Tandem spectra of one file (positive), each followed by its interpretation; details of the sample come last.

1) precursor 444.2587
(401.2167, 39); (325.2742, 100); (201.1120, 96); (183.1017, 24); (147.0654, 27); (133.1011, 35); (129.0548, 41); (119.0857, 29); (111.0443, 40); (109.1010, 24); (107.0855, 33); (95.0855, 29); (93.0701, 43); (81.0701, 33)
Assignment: Composition C22H38NO8+; not identified further. This ion alone may not settle the call. RT = 577 s.
Peak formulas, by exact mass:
- 401.2167 C20H33O8+ loss of C2H5N
- 325.2742 C20H37O3+
- 201.1120 C10H17O4+
- 183.1017 C10H15O3+
- 147.0654 C6H11O4+
- 133.1011 C10H13+
- 129.0548 C6H9O3+
- 119.0857 C9H11+
- 111.0443 C6H7O2+
- 109.1010 C8H13+
- 107.0855 C8H11+
- 95.0855 C7H11+
- 93.0701 C7H9+
- 81.0701 C6H9+

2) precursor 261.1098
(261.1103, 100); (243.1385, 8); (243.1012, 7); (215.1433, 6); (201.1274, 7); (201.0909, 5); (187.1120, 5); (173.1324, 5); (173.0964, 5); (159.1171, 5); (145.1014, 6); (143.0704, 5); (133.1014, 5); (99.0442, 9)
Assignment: C13H18NaO4+; most likely C13H18O4 as [M+Na]+. No structure assigned. RT = 463 s.
Peak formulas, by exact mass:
- 261.1103 precursor
- 201.0909 C13H13O2+ loss of H5NaO2
- 187.1120 C13H15O+ loss of H3NaO3
- 173.0964 C12H13O+ loss of CH5NaO3
- 159.1171 C12H15+
- 145.1014 C11H13+
- 143.0704 C7H11O3+
- 133.1014 C10H13+
- 99.0442 C5H7O2+

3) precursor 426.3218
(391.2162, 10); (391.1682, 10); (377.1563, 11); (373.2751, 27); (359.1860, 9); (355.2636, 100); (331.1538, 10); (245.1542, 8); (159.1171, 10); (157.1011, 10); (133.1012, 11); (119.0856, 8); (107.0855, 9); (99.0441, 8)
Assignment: Level 3: C24H40O5 | [M+NH4]+ | cholic acid or isomer | CC(CCC(=O)O)C1CCC2C3C(O)CC4CC(O)CCC4(C)C3CC(O)C12C. RT = 535 s.
Peak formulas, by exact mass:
- 373.2751 C24H37O3+ loss of 2 H2O + NH3
- 355.2636 C24H35O2+ loss of H9NO3
- 159.1171 C12H15+
- 157.1011 C12H13+
- 133.1012 C10H13+
- 119.0856 C9H11+
- 107.0855 C8H11+

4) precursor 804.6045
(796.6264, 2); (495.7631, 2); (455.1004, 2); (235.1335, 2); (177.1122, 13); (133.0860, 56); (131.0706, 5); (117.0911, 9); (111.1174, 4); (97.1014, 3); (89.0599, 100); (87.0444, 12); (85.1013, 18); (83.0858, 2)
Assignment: C40H86NO14+; most likely C40H82O14 as [M+NH4]+. No structure assigned. Likely class: Organooxygen compounds. RT = 681 s.
Candidates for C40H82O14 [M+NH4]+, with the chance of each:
- CCCCCCCCCCCCCCOCCOCCOCCOCCOCCOCCOCCOCCOCCOCCOCCOCCOCCO 0.49
- something else 0.51
Peak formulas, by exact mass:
- 177.1122 C8H17O4+
- 133.0860 C6H13O3+
- 131.0706 C6H11O3+
- 117.0911 C6H13O2+
- 111.1174 C8H15+
- 89.0599 C4H9O2+
- 87.0444 C4H7O2+
- 85.1013 C6H13+

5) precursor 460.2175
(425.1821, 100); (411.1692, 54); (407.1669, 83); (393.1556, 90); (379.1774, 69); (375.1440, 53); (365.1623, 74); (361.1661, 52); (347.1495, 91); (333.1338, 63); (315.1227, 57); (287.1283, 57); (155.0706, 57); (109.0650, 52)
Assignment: C21H34NO10+; most likely C21H30O10 as [M+NH4]+. No structure assigned. RT = 402 s.
Peak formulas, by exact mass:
- 425.1821 C21H29O9+ loss of H2O + NH3
- 393.1556 C20H25O8+ loss of CH9NO2
- 375.1440 C20H23O7+ loss of CH11NO3
- 347.1495 C19H23O6+
- 333.1338 C18H21O6+
- 315.1227 C18H19O5+
- 155.0706 C8H11O3+
- 109.0650 C7H9O+

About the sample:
Source given for the study: environmental samples
Acquired on: Q Exactive
Study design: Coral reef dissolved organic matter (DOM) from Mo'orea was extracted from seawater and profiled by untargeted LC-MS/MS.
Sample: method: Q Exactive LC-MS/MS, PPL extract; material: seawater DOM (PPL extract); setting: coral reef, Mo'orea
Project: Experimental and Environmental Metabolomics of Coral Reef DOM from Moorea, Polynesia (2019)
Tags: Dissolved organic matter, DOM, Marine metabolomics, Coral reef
